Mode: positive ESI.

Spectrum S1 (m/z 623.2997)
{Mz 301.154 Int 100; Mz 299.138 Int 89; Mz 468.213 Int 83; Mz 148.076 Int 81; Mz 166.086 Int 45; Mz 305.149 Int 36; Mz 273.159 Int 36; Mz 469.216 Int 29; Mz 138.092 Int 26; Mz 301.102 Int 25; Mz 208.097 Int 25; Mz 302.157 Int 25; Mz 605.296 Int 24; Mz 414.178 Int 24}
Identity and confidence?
Unknown. Retention 4.0 min.

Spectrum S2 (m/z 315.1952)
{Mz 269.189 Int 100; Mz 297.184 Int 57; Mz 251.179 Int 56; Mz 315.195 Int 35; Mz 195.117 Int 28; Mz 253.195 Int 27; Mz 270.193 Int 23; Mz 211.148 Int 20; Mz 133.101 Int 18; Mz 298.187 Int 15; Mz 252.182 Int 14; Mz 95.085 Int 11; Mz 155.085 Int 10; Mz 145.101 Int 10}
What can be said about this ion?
Ion formula C20H27O3+; adduct and structure open. Retention 4.0 min.
Assigned peaks: m/z 95.085 C7H11+; m/z 133.101 C10H13+; m/z 145.101 C11H13+; m/z 155.085 C12H11+; m/z 195.117 C15H15+; m/z 211.148 C16H19+; m/z 251.179 C19H23+ (loss of CH2O2 + H2O); m/z 253.195 C19H25+ (loss of CH2O3); m/z 269.189 C19H25O+ (loss of CH2O2); m/z 297.184 C20H25O2+ (loss of H2O); m/z 315.195 precursor

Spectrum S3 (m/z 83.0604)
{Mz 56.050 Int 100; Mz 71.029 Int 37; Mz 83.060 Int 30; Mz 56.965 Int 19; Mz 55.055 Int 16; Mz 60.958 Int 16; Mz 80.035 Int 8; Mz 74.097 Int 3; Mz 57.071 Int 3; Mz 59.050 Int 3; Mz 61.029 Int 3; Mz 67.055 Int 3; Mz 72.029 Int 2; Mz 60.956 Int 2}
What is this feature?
Ion C4H7N2+, likely [M+H]+ of C4H6N2; structure open. Retention 4.1 min.
Assigned peaks: m/z 56.050 C3H6N+ (loss of HCN); m/z 83.060 precursor
Structure candidates for C4H6N2 [M+H]+, most likely first: 0.29 Fomepizole, Cc1cn[nH]c1; 0.06 4-methylimidazole, Cc1cnc[nH]1; 0.65 something else

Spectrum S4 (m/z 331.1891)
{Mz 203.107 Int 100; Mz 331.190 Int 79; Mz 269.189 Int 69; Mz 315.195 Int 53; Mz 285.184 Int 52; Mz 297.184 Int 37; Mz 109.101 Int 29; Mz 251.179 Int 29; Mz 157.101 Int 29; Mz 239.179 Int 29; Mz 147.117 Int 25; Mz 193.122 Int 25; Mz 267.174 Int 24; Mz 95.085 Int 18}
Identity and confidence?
Ion C20H27O4+, likely [M+H]+ of C20H26O4; structure open. Likely class: Prenol lipids. Retention 4.1 min.
Assigned peaks: m/z 95.085 C7H11+; m/z 109.101 C8H13+; m/z 147.117 C11H15+; m/z 157.101 C12H13+; m/z 193.122 C12H17O2+; m/z 203.107 C13H15O2+; m/z 239.179 C18H23+ (loss of C2H4O4); m/z 251.179 C19H23+ (loss of CH4O4); m/z 267.174 C19H23O+ (loss of CH2O2 + H2O); m/z 269.189 C19H25O+ (loss of CH2O3); m/z 285.184 C19H25O2+ (loss of CH2O2); m/z 331.190 precursor
Structure candidates for C20H26O4 [M+H]+, most likely first: 0.11 CC(C(=O)O)c1ccc2c(c1)CCC1C(C)(C(=O)O)CCCC21C; 0.06 15-Hydroxy-7-oxodehydroabietic acid, CC(C)(O)c1ccc2c(c1)C(=O)CC1C(C)(C(=O)O)CCCC21C; 0.83 something else

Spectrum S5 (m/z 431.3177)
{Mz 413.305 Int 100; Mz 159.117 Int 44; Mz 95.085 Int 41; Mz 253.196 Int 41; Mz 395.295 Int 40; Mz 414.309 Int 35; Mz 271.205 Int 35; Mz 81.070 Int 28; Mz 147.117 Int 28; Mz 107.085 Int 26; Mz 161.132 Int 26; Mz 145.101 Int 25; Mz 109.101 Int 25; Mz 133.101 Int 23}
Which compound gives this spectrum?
Ion formula C27H43O4+; adduct and structure open. Likely class: Steroids and steroid derivatives. Retention 4.1 min.
Assigned peaks: m/z 81.070 C6H9+; m/z 95.085 C7H11+; m/z 107.085 C8H11+; m/z 109.101 C8H13+; m/z 133.101 C10H13+; m/z 145.101 C11H13+; m/z 147.117 C11H15+; m/z 159.117 C12H15+; m/z 161.132 C12H17+; m/z 253.196 C19H25+; m/z 271.205 C19H27O+; m/z 395.295 C27H39O2+ (loss of 2 H2O); m/z 413.305 C27H41O3+ (loss of H2O)

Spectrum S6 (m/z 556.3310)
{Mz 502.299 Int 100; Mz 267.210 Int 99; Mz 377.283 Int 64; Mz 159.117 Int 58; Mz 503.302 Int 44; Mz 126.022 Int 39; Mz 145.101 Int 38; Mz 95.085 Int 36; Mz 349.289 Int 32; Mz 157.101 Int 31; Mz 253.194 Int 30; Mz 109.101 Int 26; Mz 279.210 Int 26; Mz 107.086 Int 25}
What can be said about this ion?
Ion C29H50NO7S+, likely [M+H]+ of C29H49NO7S; structure open. Likely class: Steroids and steroid derivatives. Retention 4.1 min.
Assigned peaks: m/z 95.085 C7H11+; m/z 107.086 C8H11+; m/z 109.101 C8H13+; m/z 126.022 C2H8NO3S+; m/z 145.101 C11H13+; m/z 157.101 C12H13+; m/z 159.117 C12H15+; m/z 253.194 C19H25+; m/z 267.210 C20H27+; m/z 279.210 C21H27+; m/z 349.289 C26H37+; m/z 377.283 C27H37O+; m/z 502.299 C29H44NO4S+ (loss of 3 H2O)

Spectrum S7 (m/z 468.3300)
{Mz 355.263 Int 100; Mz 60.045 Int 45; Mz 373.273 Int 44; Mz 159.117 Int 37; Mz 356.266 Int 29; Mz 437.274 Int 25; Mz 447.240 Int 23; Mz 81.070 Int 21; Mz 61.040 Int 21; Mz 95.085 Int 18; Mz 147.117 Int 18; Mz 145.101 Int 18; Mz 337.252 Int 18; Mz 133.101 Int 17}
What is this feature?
Ion formula C26H46NO6+; adduct and structure open. Retention 4.1 min.
Assigned peaks: m/z 81.070 C6H9+; m/z 95.085 C7H11+; m/z 133.101 C10H13+; m/z 145.101 C11H13+; m/z 147.117 C11H15+; m/z 159.117 C12H15+; m/z 337.252 C24H33O+; m/z 355.263 C24H35O2+; m/z 373.273 C24H37O3+ (loss of C2H9NO3)

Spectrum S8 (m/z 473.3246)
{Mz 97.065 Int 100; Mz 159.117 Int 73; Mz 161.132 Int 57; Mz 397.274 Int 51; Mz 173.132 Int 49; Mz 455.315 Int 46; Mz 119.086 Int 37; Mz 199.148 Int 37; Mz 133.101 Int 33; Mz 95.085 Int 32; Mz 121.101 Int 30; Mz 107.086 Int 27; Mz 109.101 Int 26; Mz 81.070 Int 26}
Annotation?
Ion formula C29H45O5+; adduct and structure open. Retention 4.2 min.
Assigned peaks: m/z 81.070 C6H9+; m/z 95.085 C7H11+; m/z 97.065 C6H9O+; m/z 107.086 C8H11+; m/z 109.101 C8H13+; m/z 119.086 C9H11+; m/z 121.101 C9H13+; m/z 133.101 C10H13+; m/z 159.117 C12H15+; m/z 161.132 C12H17+; m/z 173.132 C13H17+; m/z 199.148 C15H19+; m/z 397.274 C26H37O3+ (loss of C3H8O2); m/z 455.315 C29H43O4+ (loss of H2O)

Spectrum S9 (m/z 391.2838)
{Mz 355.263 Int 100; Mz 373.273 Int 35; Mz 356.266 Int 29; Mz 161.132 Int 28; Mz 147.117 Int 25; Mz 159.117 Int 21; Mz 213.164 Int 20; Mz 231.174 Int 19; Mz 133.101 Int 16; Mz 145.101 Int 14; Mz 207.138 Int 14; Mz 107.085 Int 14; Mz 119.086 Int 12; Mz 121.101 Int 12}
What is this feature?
[M+H-H2O]+, C24H40O5, CC(CCC(=O)O)C1CCC2C3C(O)CC4CC(O)CCC4(C)C3CC(O)C12C, cholic acid [level 2] Alternative with the same formula: Muricholic acid (CC(CCC(=O)O)C1CCC2C3C(O)C(O)C4CC(O)CCC4(C)C3CCC12C). Belongs to Steroids and steroid derivatives. Retention 4.3 min.
Assigned peaks: m/z 107.085 C8H11+; m/z 119.086 C9H11+; m/z 121.101 C9H13+; m/z 133.101 C10H13+; m/z 145.101 C11H13+; m/z 147.117 C11H15+; m/z 159.117 C12H15+; m/z 161.132 C12H17+; m/z 207.138 C13H19O2+; m/z 213.164 C16H21+; m/z 231.174 C16H23O+; m/z 355.263 C24H35O2+ (loss of 2 H2O); m/z 373.273 C24H37O3+ (loss of H2O)

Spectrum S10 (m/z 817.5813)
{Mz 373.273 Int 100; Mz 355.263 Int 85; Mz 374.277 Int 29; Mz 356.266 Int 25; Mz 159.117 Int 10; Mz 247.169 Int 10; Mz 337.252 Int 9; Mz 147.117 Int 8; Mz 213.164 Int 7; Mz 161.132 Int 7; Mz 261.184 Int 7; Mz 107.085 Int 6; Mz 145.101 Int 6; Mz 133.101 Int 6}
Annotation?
Ion formula C48H81O10+; adduct and structure open. Likely class: Steroids and steroid derivatives. Retention 4.4 min.
Assigned peaks: m/z 107.085 C8H11+; m/z 133.101 C10H13+; m/z 145.101 C11H13+; m/z 147.117 C11H15+; m/z 159.117 C12H15+; m/z 161.132 C12H17+; m/z 213.164 C16H21+; m/z 247.169 C16H23O2+; m/z 261.184 C17H25O2+; m/z 337.252 C24H33O+; m/z 355.263 C24H35O2+; m/z 373.273 C24H37O3+
Structure candidates for C24H40O5 [2M+H]+, most likely first: 0.30 cholic acid, CC(CCC(=O)O)C1CCC2C3C(O)CC4CC(O)CCC4(C)C3CC(O)C12C; 0.70 something else

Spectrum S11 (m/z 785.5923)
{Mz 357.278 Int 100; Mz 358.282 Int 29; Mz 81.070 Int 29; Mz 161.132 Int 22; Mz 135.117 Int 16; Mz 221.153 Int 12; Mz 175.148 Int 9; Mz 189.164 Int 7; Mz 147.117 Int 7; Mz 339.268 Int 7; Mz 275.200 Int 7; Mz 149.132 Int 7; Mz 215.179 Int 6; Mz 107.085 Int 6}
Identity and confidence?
Ion formula C48H81O8+; adduct and structure open. Retention 4.5 min.
Assigned peaks: m/z 81.070 C6H9+; m/z 107.085 C8H11+; m/z 135.117 C10H15+; m/z 147.117 C11H15+; m/z 149.132 C11H17+; m/z 161.132 C12H17+; m/z 175.148 C13H19+; m/z 189.164 C14H21+; m/z 215.179 C16H23+; m/z 221.153 C14H21O2+; m/z 275.200 C18H27O2+; m/z 339.268 C24H35O+; m/z 357.278 C24H37O2+
Structure candidates for C24H40O4 [2M+H]+, most likely first: 0.30 Hyodeoxycholic acid, CC(CCC(=O)O)C1CCC2C3CC(O)C4CC(O)CCC4(C)C3CCC12C; 0.12 ChenoDeoxyCholic acid, CC(CCC(=O)O)C1CCC2C3C(O)CC4CC(O)CCC4(C)C3CCC12C; 0.04 CC(CCC(=O)O)C1CCC2C3CCC4CC(O)CCC4(C)C3C(O)CC12C; 0.54 something else

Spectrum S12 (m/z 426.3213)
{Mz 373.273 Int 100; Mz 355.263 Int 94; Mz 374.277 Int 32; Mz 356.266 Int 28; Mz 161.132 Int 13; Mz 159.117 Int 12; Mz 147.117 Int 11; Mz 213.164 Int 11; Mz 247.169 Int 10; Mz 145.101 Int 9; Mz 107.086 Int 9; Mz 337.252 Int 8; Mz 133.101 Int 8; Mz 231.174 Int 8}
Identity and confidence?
C24H40O5, seen as [M+NH4]+. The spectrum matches cholic acid, CC(CCC(=O)O)C1CCC2C3C(O)CC4CC(O)CCC4(C)C3CC(O)C12C (MSI level 2). Retention 4.6 min.
Assigned peaks: m/z 107.086 C8H11+; m/z 133.101 C10H13+; m/z 145.101 C11H13+; m/z 147.117 C11H15+; m/z 159.117 C12H15+; m/z 161.132 C12H17+; m/z 213.164 C16H21+; m/z 337.252 C24H33O+ (loss of H11NO4); m/z 355.263 C24H35O2+ (loss of H9NO3); m/z 373.273 C24H37O3+ (loss of 2 H2O + NH3)

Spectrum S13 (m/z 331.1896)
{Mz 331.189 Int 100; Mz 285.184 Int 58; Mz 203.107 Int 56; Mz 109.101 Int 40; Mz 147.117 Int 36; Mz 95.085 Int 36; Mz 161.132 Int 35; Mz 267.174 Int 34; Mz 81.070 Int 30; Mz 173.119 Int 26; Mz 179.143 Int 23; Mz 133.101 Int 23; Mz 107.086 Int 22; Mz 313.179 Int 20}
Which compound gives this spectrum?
Ion C20H27O4+, likely [M+H]+ of C20H26O4; structure open. Retention 4.6 min.
Assigned peaks: m/z 81.070 C6H9+; m/z 95.085 C7H11+; m/z 107.086 C8H11+; m/z 109.101 C8H13+; m/z 133.101 C10H13+; m/z 147.117 C11H15+; m/z 161.132 C12H17+; m/z 179.143 C12H19O+; m/z 203.107 C13H15O2+; m/z 267.174 C19H23O+ (loss of CH2O2 + H2O); m/z 285.184 C19H25O2+ (loss of CH2O2); m/z 313.179 C20H25O3+ (loss of H2O); m/z 331.189 precursor
Structure candidates, most likely first: 0.06 C=C1CCC2C(C)(C(=O)O)CCCC2(C)C1C=C1OC(=O)C=C1C as [M+H]+; 0.04 CC1C2=CC(=O)OC2=CC2C1CCC1C(C)(C(=O)O)CCCC21C as [M+H]+; 0.03 dipteryxic acid, CC1C2=CC(=O)OC2(O)CC2C1CCC1C(C)(C(=O)O)CCCC21C as [M+H-H2O]+; 0.87 something else

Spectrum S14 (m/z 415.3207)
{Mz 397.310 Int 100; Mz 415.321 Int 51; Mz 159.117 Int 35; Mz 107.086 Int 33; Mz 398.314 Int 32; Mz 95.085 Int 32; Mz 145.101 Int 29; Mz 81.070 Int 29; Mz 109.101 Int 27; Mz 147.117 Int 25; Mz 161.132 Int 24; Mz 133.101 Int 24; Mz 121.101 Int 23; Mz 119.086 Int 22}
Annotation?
Ion formula C27H43O3+; adduct and structure open. Retention 4.7 min.
Assigned peaks: m/z 81.070 C6H9+; m/z 95.085 C7H11+; m/z 107.086 C8H11+; m/z 109.101 C8H13+; m/z 119.086 C9H11+; m/z 121.101 C9H13+; m/z 133.101 C10H13+; m/z 145.101 C11H13+; m/z 147.117 C11H15+; m/z 159.117 C12H15+; m/z 161.132 C12H17+; m/z 397.310 C27H41O2+ (loss of H2O); m/z 415.321 precursor

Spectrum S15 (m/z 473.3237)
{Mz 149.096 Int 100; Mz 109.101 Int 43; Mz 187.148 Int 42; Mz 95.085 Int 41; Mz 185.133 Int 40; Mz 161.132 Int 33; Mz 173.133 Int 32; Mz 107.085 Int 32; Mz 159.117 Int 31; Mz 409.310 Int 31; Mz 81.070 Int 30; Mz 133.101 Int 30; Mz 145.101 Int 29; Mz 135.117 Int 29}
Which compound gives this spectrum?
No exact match. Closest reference: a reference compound, C=C(C)C1CCC2(C(=O)O)CCC3(C)C(CCC4C5(C)CCC(=O)C(C)(C)C5C(O)CC43C)C12 ([M+H]+ 471.3469), shifted by +1.9793 (+O -CH2). (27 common, 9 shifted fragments) Ion C29H45O5+, neutral C29H44O5. The scaffold is a hypothesis. Retention 4.7 min.
Assigned peaks: m/z 81.070 C6H9+; m/z 95.085 C7H11+; m/z 107.085 C8H11+; m/z 109.101 C8H13+; m/z 133.101 C10H13+; m/z 135.117 C10H15+; m/z 145.101 C11H13+; m/z 149.096 C10H13O+; m/z 159.117 C12H15+; m/z 161.132 C12H17+; m/z 173.133 C13H17+; m/z 185.133 C14H17+; m/z 187.148 C14H19+; m/z 409.310 C28H41O2+ (loss of CH2O2 + H2O)

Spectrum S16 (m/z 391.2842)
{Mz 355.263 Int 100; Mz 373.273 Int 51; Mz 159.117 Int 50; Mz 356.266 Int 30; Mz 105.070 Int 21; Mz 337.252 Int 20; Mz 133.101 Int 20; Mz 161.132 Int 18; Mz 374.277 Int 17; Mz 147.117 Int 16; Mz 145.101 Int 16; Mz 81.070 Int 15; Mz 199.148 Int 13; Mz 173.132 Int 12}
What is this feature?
Ion formula C24H39O4+; adduct and structure open. Likely class: Steroids and steroid derivatives. May be an in-source fragment. Retention 4.7 min.
Assigned peaks: m/z 81.070 C6H9+; m/z 105.070 C8H9+; m/z 133.101 C10H13+; m/z 145.101 C11H13+; m/z 147.117 C11H15+; m/z 159.117 C12H15+; m/z 161.132 C12H17+; m/z 173.132 C13H17+; m/z 199.148 C15H19+; m/z 337.252 C24H33O+ (loss of 3 H2O); m/z 355.263 C24H35O2+ (loss of 2 H2O); m/z 373.273 C24H37O3+ (loss of H2O)

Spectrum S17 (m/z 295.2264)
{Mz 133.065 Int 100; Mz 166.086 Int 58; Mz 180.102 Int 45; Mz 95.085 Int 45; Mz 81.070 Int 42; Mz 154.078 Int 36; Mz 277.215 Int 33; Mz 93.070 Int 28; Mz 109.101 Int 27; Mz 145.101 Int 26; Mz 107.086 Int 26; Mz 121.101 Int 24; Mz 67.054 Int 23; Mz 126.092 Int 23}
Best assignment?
Ion formula C18H31O3+; adduct and structure open. Retention 4.7 min.
Assigned peaks: m/z 67.054 C5H7+; m/z 81.070 C6H9+; m/z 93.070 C7H9+; m/z 95.085 C7H11+; m/z 107.086 C8H11+; m/z 109.101 C8H13+; m/z 121.101 C9H13+; m/z 133.065 C9H9O+; m/z 145.101 C11H13+; m/z 277.215 C18H29O2+ (loss of H2O)

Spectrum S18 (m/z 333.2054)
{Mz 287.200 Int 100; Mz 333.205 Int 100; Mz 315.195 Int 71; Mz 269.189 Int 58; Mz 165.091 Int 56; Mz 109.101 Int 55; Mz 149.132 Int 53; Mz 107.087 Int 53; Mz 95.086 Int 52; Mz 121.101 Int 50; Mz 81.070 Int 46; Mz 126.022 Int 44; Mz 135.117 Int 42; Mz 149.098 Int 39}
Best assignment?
Ion formula C20H29O4+; adduct and structure open. Retention 4.9 min.
Assigned peaks: m/z 81.070 C6H9+; m/z 95.086 C7H11+; m/z 109.101 C8H13+; m/z 121.101 C9H13+; m/z 135.117 C10H15+; m/z 149.132 C11H17+; m/z 165.091 C10H13O2+; m/z 269.189 C19H25O+ (loss of CH2O2 + H2O); m/z 287.200 C19H27O2+ (loss of CH2O2); m/z 315.195 C20H27O3+ (loss of H2O); m/z 333.205 precursor

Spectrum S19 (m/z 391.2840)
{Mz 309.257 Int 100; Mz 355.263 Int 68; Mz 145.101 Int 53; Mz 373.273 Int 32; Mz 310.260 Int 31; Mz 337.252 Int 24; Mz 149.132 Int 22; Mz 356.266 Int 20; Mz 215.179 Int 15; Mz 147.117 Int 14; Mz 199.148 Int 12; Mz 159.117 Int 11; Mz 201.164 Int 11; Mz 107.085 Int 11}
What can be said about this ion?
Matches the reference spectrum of 12-Ketolithocholic acid. Formula C24H38O4, ion [M+H]+, structure CC(CCC(=O)O)C1CCC2C3CCC4CC(O)CCC4(C)C3CC(=O)C12C. Retention 4.9 min.
Assigned peaks: m/z 107.085 C8H11+; m/z 145.101 C11H13+; m/z 147.117 C11H15+; m/z 149.132 C11H17+; m/z 159.117 C12H15+; m/z 199.148 C15H19+; m/z 201.164 C15H21+; m/z 215.179 C16H23+; m/z 309.257 C23H33+ (loss of CH6O4); m/z 337.252 C24H33O+ (loss of 3 H2O); m/z 355.263 C24H35O2+ (loss of 2 H2O); m/z 373.273 C24H37O3+ (loss of H2O)

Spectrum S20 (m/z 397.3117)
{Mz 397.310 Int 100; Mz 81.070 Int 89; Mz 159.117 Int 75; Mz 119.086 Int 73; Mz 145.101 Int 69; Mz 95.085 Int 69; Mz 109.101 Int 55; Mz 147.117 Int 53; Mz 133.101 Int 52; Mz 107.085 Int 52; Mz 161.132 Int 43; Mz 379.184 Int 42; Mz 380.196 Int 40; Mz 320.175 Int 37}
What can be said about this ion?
Ion formula C27H41O2+; adduct and structure open. Likely class: Steroids and steroid derivatives. Retention 4.9 min.
Assigned peaks: m/z 81.070 C6H9+; m/z 95.085 C7H11+; m/z 107.085 C8H11+; m/z 109.101 C8H13+; m/z 119.086 C9H11+; m/z 133.101 C10H13+; m/z 145.101 C11H13+; m/z 147.117 C11H15+; m/z 159.117 C12H15+; m/z 161.132 C12H17+; m/z 397.310 precursor
Structure candidates, most likely first: 0.22 3beta,7alpha-Dihydroxy-5-cholestenoate, CC(CCCC(C)C1CCC2C3C(O)C=C4CC(O)CCC4(C)C3CCC12C)C(=O)O as [M+H-2H2O]+; 0.04 CC(CCCC(C)C1CCC2C3C=CC4=CC(O)CCC4(C)C3CCC12C)C(=O)O as [M+H-H2O]+; 0.04 3beta,4beta-dihydroxycholest-5-en-26-oate, CC(CCCC(C)C1CCC2C3CC=C4C(O)C(O)CCC4(C)C3CCC12C)C(=O)O as [M+H-2H2O]+; 0.70 something else

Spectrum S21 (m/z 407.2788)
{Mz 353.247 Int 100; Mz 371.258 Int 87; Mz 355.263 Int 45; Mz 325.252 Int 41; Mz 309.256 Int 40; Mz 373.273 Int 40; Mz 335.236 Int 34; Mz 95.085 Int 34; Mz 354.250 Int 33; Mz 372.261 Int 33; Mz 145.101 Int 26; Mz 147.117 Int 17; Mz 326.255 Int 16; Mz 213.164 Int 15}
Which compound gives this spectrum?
Level 3: C24H38O5 | [M+H]+ | 3-alpha-7-beta-12-keto or isomer | CC(CCC(=O)O)C1CCC2C3C(O)CC4CC(O)CCC4(C)C3CC(=O)C12C. Retention 5.0 min.
Assigned peaks: m/z 145.101 C11H13+; m/z 147.117 C11H15+; m/z 213.164 C16H21+; m/z 325.252 C23H33O+ (loss of CH6O4); m/z 335.236 C24H31O+ (loss of H8O4); m/z 353.247 C24H33O2+ (loss of 3 H2O); m/z 371.258 C24H35O3+ (loss of 2 H2O)

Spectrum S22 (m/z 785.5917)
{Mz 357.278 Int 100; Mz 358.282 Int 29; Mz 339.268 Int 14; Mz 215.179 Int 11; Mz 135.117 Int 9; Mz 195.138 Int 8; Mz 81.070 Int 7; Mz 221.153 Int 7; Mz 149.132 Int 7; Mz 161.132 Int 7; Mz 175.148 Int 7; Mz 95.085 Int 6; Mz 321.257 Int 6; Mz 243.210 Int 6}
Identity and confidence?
Ion formula C48H81O8+; adduct and structure open. Likely class: Steroids and steroid derivatives. Retention 5.0 min.
Assigned peaks: m/z 81.070 C6H9+; m/z 95.085 C7H11+; m/z 135.117 C10H15+; m/z 149.132 C11H17+; m/z 161.132 C12H17+; m/z 175.148 C13H19+; m/z 195.138 C12H19O2+; m/z 215.179 C16H23+; m/z 221.153 C14H21O2+; m/z 243.210 C18H27+; m/z 321.257 C24H33+; m/z 339.268 C24H35O+; m/z 357.278 C24H37O2+
Structure candidates for C24H40O4 [2M+H]+, most likely first: 0.30 Deoxycholic acid, CC(CCC(=O)O)C1CCC2C3CCC4CC(O)CCC4(C)C3CC(O)C12C; 0.13 ChenoDeoxyCholic acid, CC(CCC(=O)O)C1CCC2C3C(O)CC4CC(O)CCC4(C)C3CCC12C; 0.05 Hyodeoxycholic acid, CC(CCC(=O)O)C1CCC2C3CC(O)C4CC(O)CCC4(C)C3CCC12C; 0.04 CC(CCC(=O)O)C1CCC2C3CCC4CC(O)CCC4(C)C3C(O)CC12C; 0.03 1beta,3alpha-Dihydroxy-5beta-cholan-24-oic Acid, CC(CCC(=O)O)C1CCC2C3CCC4CC(O)CC(O)C4(C)C3CCC12C; 0.45 something else

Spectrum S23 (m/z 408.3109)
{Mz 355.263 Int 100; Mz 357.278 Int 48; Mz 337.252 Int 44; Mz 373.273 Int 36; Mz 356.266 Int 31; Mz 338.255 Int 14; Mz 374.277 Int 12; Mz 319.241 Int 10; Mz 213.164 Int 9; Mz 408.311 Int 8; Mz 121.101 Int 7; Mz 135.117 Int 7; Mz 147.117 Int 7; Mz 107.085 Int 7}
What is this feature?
Ion formula C24H42NO4+; adduct and structure open. Likely class: Steroids and steroid derivatives. Retention 5.0 min.
Assigned peaks: m/z 107.085 C8H11+; m/z 121.101 C9H13+; m/z 135.117 C10H15+; m/z 147.117 C11H15+; m/z 213.164 C16H21+; m/z 319.241 C24H31+ (loss of H11NO4); m/z 337.252 C24H33O+ (loss of H9NO3); m/z 355.263 C24H35O2+ (loss of 2 H2O + NH3); m/z 373.273 C24H37O3+ (loss of H2O + NH3); m/z 408.311 precursor

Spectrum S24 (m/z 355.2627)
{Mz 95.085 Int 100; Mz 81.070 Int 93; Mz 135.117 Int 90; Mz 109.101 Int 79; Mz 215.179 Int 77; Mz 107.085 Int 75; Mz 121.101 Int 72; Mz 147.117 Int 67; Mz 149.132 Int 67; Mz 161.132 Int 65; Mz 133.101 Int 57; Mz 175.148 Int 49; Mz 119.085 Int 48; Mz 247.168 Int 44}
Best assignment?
Ion formula C24H35O2+; adduct and structure open. Likely class: Steroids and steroid derivatives. Retention 5.1 min.
Assigned peaks: m/z 81.070 C6H9+; m/z 95.085 C7H11+; m/z 107.085 C8H11+; m/z 109.101 C8H13+; m/z 119.085 C9H11+; m/z 121.101 C9H13+; m/z 133.101 C10H13+; m/z 135.117 C10H15+; m/z 147.117 C11H15+; m/z 149.132 C11H17+; m/z 161.132 C12H17+; m/z 175.148 C13H19+; m/z 215.179 C16H23+; m/z 247.168 C16H23O2+

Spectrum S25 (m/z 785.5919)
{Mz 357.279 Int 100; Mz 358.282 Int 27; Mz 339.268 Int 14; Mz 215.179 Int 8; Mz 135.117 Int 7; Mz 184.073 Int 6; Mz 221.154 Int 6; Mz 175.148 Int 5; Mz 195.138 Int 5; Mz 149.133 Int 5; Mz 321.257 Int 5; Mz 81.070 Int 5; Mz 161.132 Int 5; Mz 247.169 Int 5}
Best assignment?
Ion formula C48H81O8+; adduct and structure open. Likely class: Steroids and steroid derivatives. Retention 5.2 min.
Assigned peaks: m/z 81.070 C6H9+; m/z 135.117 C10H15+; m/z 149.133 C11H17+; m/z 161.132 C12H17+; m/z 175.148 C13H19+; m/z 195.138 C12H19O2+; m/z 215.179 C16H23+; m/z 221.154 C14H21O2+; m/z 247.169 C16H23O2+; m/z 321.257 C24H33+; m/z 339.268 C24H35O+; m/z 357.279 C24H37O2+
Structure candidates for C24H40O4 [2M+H]+, most likely first: 0.30 Deoxycholic acid, CC(CCC(=O)O)C1CCC2C3CCC4CC(O)CCC4(C)C3CC(O)C12C; 0.13 ChenoDeoxyCholic acid, CC(CCC(=O)O)C1CCC2C3C(O)CC4CC(O)CCC4(C)C3CCC12C; 0.05 Hyodeoxycholic acid, CC(CCC(=O)O)C1CCC2C3CC(O)C4CC(O)CCC4(C)C3CCC12C; 0.04 CC(CCC(=O)O)C1CCC2C3CCC4CC(O)CCC4(C)C3C(O)CC12C; 0.03 1beta,3alpha-Dihydroxy-5beta-cholan-24-oic Acid, CC(CCC(=O)O)C1CCC2C3CCC4CC(O)CC(O)C4(C)C3CCC12C; 0.45 something else

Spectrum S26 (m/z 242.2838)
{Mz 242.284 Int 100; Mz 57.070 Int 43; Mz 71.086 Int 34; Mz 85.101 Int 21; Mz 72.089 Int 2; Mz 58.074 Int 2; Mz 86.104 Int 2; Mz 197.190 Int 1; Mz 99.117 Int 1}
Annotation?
Ion formula C16H36N+; adduct and structure open. Retention 5.2 min.
Assigned peaks: m/z 57.070 C4H9+; m/z 71.086 C5H11+; m/z 85.101 C6H13+; m/z 242.284 precursor

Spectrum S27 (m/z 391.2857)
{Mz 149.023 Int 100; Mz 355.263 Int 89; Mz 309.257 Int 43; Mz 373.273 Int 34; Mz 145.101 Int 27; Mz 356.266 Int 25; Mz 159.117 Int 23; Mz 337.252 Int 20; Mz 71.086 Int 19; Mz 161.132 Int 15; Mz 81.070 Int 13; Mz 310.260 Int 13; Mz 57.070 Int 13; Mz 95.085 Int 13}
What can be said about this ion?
Ion formula C24H39O4+; adduct and structure open. Likely class: Steroids and steroid derivatives. May be an in-source fragment. Retention 5.2 min.
Assigned peaks: m/z 57.070 C4H9+; m/z 71.086 C5H11+; m/z 81.070 C6H9+; m/z 95.085 C7H11+; m/z 145.101 C11H13+; m/z 149.023 C8H5O3+; m/z 159.117 C12H15+; m/z 161.132 C12H17+; m/z 309.257 C23H33+ (loss of CH6O4); m/z 337.252 C24H33O+ (loss of 3 H2O); m/z 355.263 C24H35O2+ (loss of 2 H2O); m/z 373.273 C24H37O3+ (loss of H2O)

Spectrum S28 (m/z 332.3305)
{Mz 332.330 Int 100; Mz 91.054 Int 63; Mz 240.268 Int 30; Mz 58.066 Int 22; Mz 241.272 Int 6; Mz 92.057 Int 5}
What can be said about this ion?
[M]+ of C23H42N: Benzyl-dimethyl-tetradecylammonium, CCCCCCCCCCCCCC[N+](C)(C)Cc1ccccc1, or an isomer much like it. Retention 5.3 min.
Assigned peaks: m/z 58.066 C3H8N+; m/z 91.054 C7H7+; m/z 240.268 C16H34N+ (loss of C7H8); m/z 332.330 precursor
Structure candidates for C23H42N [M]+, most likely first: 0.97 Benzyl-dimethyl-tetradecylammonium, CCCCCCCCCCCCCC[N+](C)(C)Cc1ccccc1; 0.03 something else

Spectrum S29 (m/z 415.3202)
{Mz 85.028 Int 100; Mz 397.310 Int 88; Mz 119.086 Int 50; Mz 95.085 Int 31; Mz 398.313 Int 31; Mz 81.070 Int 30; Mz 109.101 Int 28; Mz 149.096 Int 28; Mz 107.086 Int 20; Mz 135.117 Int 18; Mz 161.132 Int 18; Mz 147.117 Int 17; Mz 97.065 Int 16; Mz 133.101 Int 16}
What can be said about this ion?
Ion formula C27H43O3+; adduct and structure open. Retention 5.3 min.
Assigned peaks: m/z 81.070 C6H9+; m/z 85.028 C4H5O2+; m/z 95.085 C7H11+; m/z 97.065 C6H9O+; m/z 107.086 C8H11+; m/z 109.101 C8H13+; m/z 119.086 C9H11+; m/z 133.101 C10H13+; m/z 135.117 C10H15+; m/z 147.117 C11H15+; m/z 149.096 C10H13O+; m/z 161.132 C12H17+; m/z 397.310 C27H41O2+ (loss of H2O)

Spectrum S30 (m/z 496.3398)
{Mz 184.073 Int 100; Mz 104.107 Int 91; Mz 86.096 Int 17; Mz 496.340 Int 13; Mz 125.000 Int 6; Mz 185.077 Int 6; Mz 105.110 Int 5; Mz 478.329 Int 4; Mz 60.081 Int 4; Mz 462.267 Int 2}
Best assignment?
[M+H]+ of LPC 16:0, C24H50NO7P (rule-based lipid annotation). Retention 5.3 min.
Assigned peaks: m/z 60.081 C3H10N+; m/z 86.096 C5H12N+; m/z 104.107 C5H14NO+; m/z 125.000 C2H6O4P+; m/z 184.073 C5H15NO4P+; m/z 478.329 C24H49NO6P+ (loss of H2O); m/z 496.340 precursor

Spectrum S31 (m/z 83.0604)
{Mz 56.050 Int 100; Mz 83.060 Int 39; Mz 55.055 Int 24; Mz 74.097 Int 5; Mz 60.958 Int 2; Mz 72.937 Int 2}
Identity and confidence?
Ion C4H7N2+, likely [M+H]+ of C4H6N2; structure open. Retention 5.3 min.
Assigned peaks: m/z 56.050 C3H6N+ (loss of HCN); m/z 83.060 precursor
Structure candidates for C4H6N2 [M+H]+, most likely first: 0.34 Fomepizole, Cc1cn[nH]c1; 0.06 4-methylimidazole, Cc1cnc[nH]1; 0.60 something else

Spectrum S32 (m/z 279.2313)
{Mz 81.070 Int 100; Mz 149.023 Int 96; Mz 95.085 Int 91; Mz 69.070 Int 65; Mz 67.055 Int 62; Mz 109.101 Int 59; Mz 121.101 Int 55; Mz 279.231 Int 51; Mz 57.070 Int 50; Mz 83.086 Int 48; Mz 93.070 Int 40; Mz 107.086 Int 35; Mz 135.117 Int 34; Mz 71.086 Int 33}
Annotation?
Ion formula C18H31O2+; adduct and structure open. Likely class: Fatty Acyls. Retention 5.5 min.
Assigned peaks: m/z 57.070 C4H9+; m/z 67.055 C5H7+; m/z 69.070 C5H9+; m/z 71.086 C5H11+; m/z 81.070 C6H9+; m/z 83.086 C6H11+; m/z 93.070 C7H9+; m/z 95.085 C7H11+; m/z 107.086 C8H11+; m/z 109.101 C8H13+; m/z 121.101 C9H13+; m/z 135.117 C10H15+; m/z 279.231 precursor

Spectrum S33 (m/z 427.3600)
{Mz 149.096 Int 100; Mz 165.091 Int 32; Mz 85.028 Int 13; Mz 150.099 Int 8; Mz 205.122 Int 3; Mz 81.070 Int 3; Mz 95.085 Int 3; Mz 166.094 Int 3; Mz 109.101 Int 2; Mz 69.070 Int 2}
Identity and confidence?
Ion formula C29H47O2+; adduct and structure open. Likely class: Prenol lipids. Retention 5.5 min.
Assigned peaks: m/z 85.028 C4H5O2+; m/z 149.096 C10H13O+; m/z 165.091 C10H13O2+
Structure candidates for C29H46O2 [M+H]+, most likely first: 0.40 CC(C)=CCCC(C)=CCCC(C)CCCC1(C)CCc2c(C)c(O)c(C)c(C)c2O1; 0.14 CC(C)=CCCC(C)=CCCC(C)=CCCC(C)CCc1c(C)c(O)c(C)c(C)c1O; 0.46 something else

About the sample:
Species: Mus musculus
Acquired on: Q Exactive
Time: age 12 weeks
Method: RPLC positive mode Q Exactive
Genotype: Ldlr knockout
Material: feces
Health: healthy
Treatment: air (control)
Medium: high-fat diet
Data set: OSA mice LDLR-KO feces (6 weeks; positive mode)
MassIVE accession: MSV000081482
